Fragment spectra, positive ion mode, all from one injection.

{"id": 1, "precursorMz": 239.0914, "chargeState": "1+", "peakList": [[71.086, 21.1, "C5H11+"], [83.049, 100.0, "C5H7O+"], [95.049, 30.9, "C6H7O+"], [99.044, 11.7, "C5H7O2+"], [99.080, 19.6, "C6H11O+"], [111.044, 33.2, "C6H7O2+"], [119.085, 10.2, "C9H11+"], [147.117, 19.2], [157.049, 15.0, "C7H9O4+ (loss of C5H6O)"], [161.132, 21.3], [165.127, 14.1], [189.127, 12.6], [207.138, 11.7], [239.091, 19.0, "C12H15O5+ (precursor)"]]}
Assignment: The ion is C12H15O5+. Observed at 6.9 min.

{"id": 2, "precursorMz": 235.1328, "chargeState": "1+", "peakList": [[81.070, 16.7, "C6H9+"], [105.070, 26.2, "C8H9+"], [119.085, 21.9, "C9H11+"], [145.101, 34.7, "C11H13+ (loss of C3H6O3)"], [147.080, 16.6, "C10H11O+ (loss of C4H8O2)"], [147.117, 39.8, "C11H15+ (loss of C3H4O3)"], [157.101, 29.0, "C12H13+ (loss of C2H6O3)"], [161.133, 16.0, "C12H17+ (loss of C2H2O3)"], [171.117, 22.3, "C13H15+ (loss of CH2O2 + H2O)"], [175.112, 25.2, "C12H15O+ (loss of C2H4O2)"], [189.127, 49.0, "C13H17O+ (loss of CH2O2)"], [207.138, 23.5, "C13H19O2+ (loss of CO)"], [217.123, 42.3, "C14H17O2+ (loss of H2O)"], [235.133, 100.0, "C14H19O3+ (precursor)"]]}
Assignment: The ion is C14H19O3+. Observed at 6.9 min.

{"id": 3, "precursorMz": 317.2474, "chargeState": "1+", "peakList": [[81.070, 4.7, "C6H9+"], [93.070, 6.9, "C7H9+"], [95.086, 4.5, "C7H11+"], [105.070, 4.7, "C8H9+"], [107.086, 3.7], [119.085, 3.5], [135.117, 4.4, "C10H15+"], [147.117, 26.5, "C11H15+"], [159.117, 4.2, "C12H15+"], [165.127, 100.0, "C11H17O+"], [255.211, 3.8], [281.227, 16.0, "C21H29+ (loss of 2 H2O)"], [299.237, 14.9, "C21H31O+ (loss of H2O)"], [317.247, 12.8, "C21H33O2+ (precursor)"]]}
Assignment: The ion is C21H33O2+. Class: Steroids and steroid derivatives. Observed at 7.0 min.

{"id": 4, "precursorMz": 243.1743, "chargeState": "1+", "peakList": [[81.070, 10.3, "C6H9+"], [95.086, 10.3, "C7H11+"], [105.070, 14.6, "C8H9+"], [131.086, 11.2, "C10H11+"], [143.086, 11.4, "C11H11+"], [145.101, 12.4, "C11H13+ (loss of C6H10O)"], [157.101, 11.0, "C12H13+ (loss of C5H10O)"], [159.117, 10.5, "C12H15+ (loss of C5H8O)"], [169.101, 12.6, "C13H13+ (loss of C4H10O)"], [183.117, 17.3, "C14H15+ (loss of C3H8O)"], [197.132, 10.9, "C15H17+ (loss of C2H6O)"], [199.148, 19.5, "C15H19+ (loss of C2H4O)"], [225.164, 39.4, "C17H21+ (loss of H2O)"], [243.174, 100.0, "C17H23O+ (precursor)"]]}
Assignment: The ion is C17H23O+. Observed at 7.0 min.

{"id": 5, "precursorMz": 299.2367, "chargeState": "1+", "peakList": [[81.070, 28.2, "C6H9+"], [95.086, 12.4, "C7H11+"], [135.117, 12.4, "C10H15+"], [145.101, 12.1, "C11H13+"], [147.117, 19.2, "C11H15+"], [157.101, 16.4, "C12H13+"], [159.117, 15.5, "C12H15+"], [161.133, 11.8, "C12H17+"], [165.127, 22.0, "C11H17O+"], [173.133, 13.4, "C13H17+"], [185.132, 16.8, "C14H17+"], [225.163, 12.6, "C17H21+ (loss of C4H10O)"], [281.226, 83.0, "C21H29+ (loss of H2O)"], [299.237, 100.0, "C21H31O+ (precursor)"]]}
Assignment: The ion is C21H31O+. Class: Steroids and steroid derivatives. Observed at 7.1 min.
Chance of each structure: 24% 5beta-pregnan-3,20-dione, CC(=O)C1CCC2C3CCC4CC(=O)CCC4(C)C3CCC12C as [M+H-H2O]+; 8% C=CC1CCC2(C)C(=CCC3C4CCC(=O)C4(C)CCC32)C1 as [M+H]+; 68% something else

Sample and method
MS platform: Q Exactive
Preparation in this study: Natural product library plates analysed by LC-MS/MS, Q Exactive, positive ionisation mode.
This injection: method: Q Exactive, positive mode; material: natural product library plate
Study: NIH NPAC ACONN Natural Products - Q-Exactive - Positive
Keywords: Natural Products
